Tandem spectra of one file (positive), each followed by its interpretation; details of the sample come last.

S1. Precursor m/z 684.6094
684.615	100 = precursor
624.317	3
551.506	5
523.471	17 = C33H63O4+
495.443	11 = C31H59O4+
467.406	58
439.381	33 = C27H51O4+
429.087	26
411.343	43
387.351	3
383.319	7 = C23H43O4+
359.024	6
355.071	14
341.016	16
295.104	2
281.045	4
266.997	4
221.081	4
183.171	3
147.066	3 = C6H11O4+
73.057	2
73.049	2
[M+NH4]+ of TG 38:0, C41H78O6 (rule-based lipid annotation). Sum composition; the individual chains are not resolved. Observed at 551 s.

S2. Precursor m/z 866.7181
866.715	100 = precursor
849.693	11 = C55H93O6+
831.695	1
623.504	1 = C41H67O4+
621.470	1
599.499	4
597.483	4
595.468	9
593.461	1 = C39H61O4+
573.482	11
571.469	13
569.453	9
547.466	3
545.471	2 = C39H61O+
545.453	1
337.271	1
335.257	2 = C21H35O3+
311.257	2 = C19H35O3+
263.239	1 = C18H31O+
261.220	1 = C18H29O+
259.200	1
243.211	1 = C18H27+
Lipid: TG 52:7 (C55H92O6, [M+NH4]+). Only the total of carbons and double bonds is known. Observed at 581 s.

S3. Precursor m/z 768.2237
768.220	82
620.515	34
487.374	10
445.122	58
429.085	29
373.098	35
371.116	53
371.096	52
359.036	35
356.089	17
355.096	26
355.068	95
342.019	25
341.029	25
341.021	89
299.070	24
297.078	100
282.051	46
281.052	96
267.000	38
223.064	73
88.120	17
No confident match or formula. Observed at 565 s.

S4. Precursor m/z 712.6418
712.646	100 = precursor
635.521	4
634.540	5
579.529	4
551.534	4
551.501	16 = C35H67O4+
523.471	12 = C33H63O4+
495.443	16 = C31H59O4+
467.411	10 = C29H55O4+
467.386	2
439.380	52 = C27H51O4+
411.353	8
396.360	3
183.171	2
Level 3: TG 40:0 | C43H82O6 | [M+NH4]+. Only the total of carbons and double bonds is known. Observed at 573 s.

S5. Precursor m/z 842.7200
842.719	100 = precursor
840.013	1
825.692	20 = C53H93O6+
807.683	3 = C53H91O5+
601.516	1
599.501	13 = C39H67O4+
597.485	21 = C39H65O4+
573.485	7 = C37H65O4+
571.470	19 = C37H63O4+
547.470	31 = C35H63O4+
545.454	35 = C35H61O4+
543.439	4 = C35H59O4+
519.438	1
337.273	1
317.247	1
311.257	1
263.236	1
261.221	2 = C18H29O+
Lipid: TG 50:5 (C53H92O6, [M+NH4]+). Sum composition; the individual chains are not resolved. Observed at 588 s.

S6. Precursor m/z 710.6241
710.624	100 = precursor
675.615	3
669.223	2
605.554	3
605.529	2
577.520	27 = C37H69O4+
577.449	2
551.492	2
549.481	4
523.475	5 = C33H63O4+
521.453	3 = C33H61O4+
495.443	5 = C31H59O4+
493.435	1
493.418	3
467.403	4
465.392	5 = C29H53O4+
439.375	7
437.363	35 = C27H49O4+
411.347	28 = C25H47O4+
409.330	2 = C25H45O4+
395.368	1
369.354	4 = C27H45+
[M+NH4]+ of TG 40:1, C43H80O6 (rule-based lipid annotation). Sum composition; the individual chains are not resolved. Observed at 557 s.

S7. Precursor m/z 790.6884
790.691	100 = precursor
788.138	1
773.665	5 = C49H89O6+
755.648	1
601.518	12 = C39H69O4+
575.503	3 = C37H67O4+
573.484	22 = C37H65O4+
547.470	10 = C35H63O4+
545.454	9 = C35H61O4+
521.447	1
519.439	22 = C33H59O4+
517.421	1
495.440	1
493.425	36 = C31H57O4+
491.409	12 = C31H55O4+
263.236	1 = C18H31O+
Level 3: TG 46:3 | C49H88O6 | [M+NH4]+. Sum composition; the individual chains are not resolved. Observed at 578 s.

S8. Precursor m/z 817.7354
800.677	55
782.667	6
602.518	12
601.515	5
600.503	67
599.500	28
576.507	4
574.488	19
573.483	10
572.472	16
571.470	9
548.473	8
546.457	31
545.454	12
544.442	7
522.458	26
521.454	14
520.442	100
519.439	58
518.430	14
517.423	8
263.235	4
Not annotated. Observed at 583 s.

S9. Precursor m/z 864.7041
864.697	100
847.726	4
847.670	2
647.498	1
623.501	3 = C41H67O4+
621.480	1 = C40H63NO4+•
599.494	1 = C38H65NO4+•
597.483	4
593.453	1 = C39H61O4+
591.495	13 = C37H67O5+
577.517	7 = C37H69O4+
569.461	1
569.440	1
567.445	2 = C37H59O4+
565.481	10 = C35H65O5+
551.503	4 = C35H67O4+
545.451	5
543.437	3
519.457	1 = C37H59O+
519.432	2 = C32H57NO4+•
337.268	1
285.227	1
Level 3: TG 52:8 | C55H90O6 | [M+NH4]+. Sum composition; the individual chains are not resolved. Observed at 572 s.

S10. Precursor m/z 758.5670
758.563	100 = precursor
756.111	2
503.108	4
429.087	2
415.049	1
415.030	1
355.066	1
326.959	1
281.050	2
221.086	1
207.027	1
184.073	19 = C5H15NO4P+
125.000	1
86.099	1
PC 34:2, C42H80NO8P, [M+H]+; phosphatidylcholine by its class-specific fragments. Only the total of carbons and double bonds is known. Observed at 563 s.

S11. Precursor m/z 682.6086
647.576	21 = C45H75O2+
385.340	2
369.352	100 = C27H45+
367.339	20
287.273	3
243.210	3
161.130	4
149.132	2
147.115	2
[M+NH4]+ of CE 18:2;O, C45H76O3. Estimated probability 0.96. Observed at 561 s.

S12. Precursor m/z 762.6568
762.657	100 = precursor
745.633	5 = C47H85O6+
603.532	1 = C39H71O4+
601.515	4
575.499	12
573.486	9 = C37H65O4+
549.480	2
547.471	7 = C35H63O4+
545.469	2
545.451	2
521.456	1 = C33H61O4+
519.440	4 = C33H59O4+
517.423	6 = C33H57O4+
493.434	2
491.407	7 = C31H55O4+
489.394	12 = C31H53O4+
467.408	9 = C29H55O4+
465.392	15 = C29H53O4+
463.378	7 = C29H51O4+
439.381	1 = C27H51O4+
261.224	1
184.073	3
Level 3: TG 44:3 | C47H84O6 | [M+NH4]+. Only the total of carbons and double bonds is known. Observed at 563 s.

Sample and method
Run type: pooled QC
Data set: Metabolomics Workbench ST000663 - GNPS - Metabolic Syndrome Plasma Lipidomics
